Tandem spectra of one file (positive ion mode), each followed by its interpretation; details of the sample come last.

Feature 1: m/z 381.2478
59.049 (66, C3H7O+), 103.075 (16, C5H11O2+), 105.070 (9, C8H9+), 109.101 (3), 117.091 (5, C6H13O2+), 119.085 (5, C9H11+), 131.070 (100, C6H11O3+), 229.159 (5), 246.186 (4), 317.975 (3)
ID: C18H37O8+; most likely C18H36O8 as [M+H]+. No structure assigned. Class: Organooxygen compounds. Estimated probability 0.94. Eluted at 607 s.
Possible structures for C18H36O8 [M+H]+ (probability): CC(O)COC(C)COC(C)COC(C)COC(C)COC(C)C(=O)O (in silico): 0.18; CC(O)COC(C)COC(C)COC(C)C(=O)OC(C)COC(C)CO: 0.05; CC(O)COC(C)COC(C)COC(C)COC(C)COCCC(=O)O: 0.03; none of these: 0.74

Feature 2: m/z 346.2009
95.085 (11, C7H11+), 118.050 (9, C4H8NO3+), 119.049 (2), 133.065 (3), 169.101 (9, C13H13+ (C7H15NO4 lost)), 211.148 (10, C16H19+ (C4H9NO4 lost)), 229.158 (86, C16H21O+ (C4H7NO3 lost)), 231.137 (3), 302.175 (3), 346.201 (100, precursor)
ID: Ion formula C20H28NO4+; adduct and structure open. Estimated probability 1.00. Eluted at 609 s.

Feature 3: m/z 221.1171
161.096 (12, C11H13O+ (C2H4O2 lost)), 188.083 (10, C12H12O2+•), 189.091 (20, C12H13O2+ (CH4O lost)), 197.038 (5), 201.034 (6), 203.035 (11), 206.093 (8, C12H14O3+•), 211.053 (7), 215.049 (9), 221.116 (100, precursor)
ID: Ion formula C13H17O3+; adduct and structure open. Estimated probability 0.99. Eluted at 624 s.
Possible structures for C13H16O3 [M+H]+ (probability): COC1=CC(=O)C2CC(C)=CCC2(C)C1=O: 0.09; Precocene II, COc1cc2c(cc1OC)OC(C)(C)C=C2: 0.04; none of these: 0.87

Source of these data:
Source given for the study: environmental samples
Instrument: Q Exactive
Preparation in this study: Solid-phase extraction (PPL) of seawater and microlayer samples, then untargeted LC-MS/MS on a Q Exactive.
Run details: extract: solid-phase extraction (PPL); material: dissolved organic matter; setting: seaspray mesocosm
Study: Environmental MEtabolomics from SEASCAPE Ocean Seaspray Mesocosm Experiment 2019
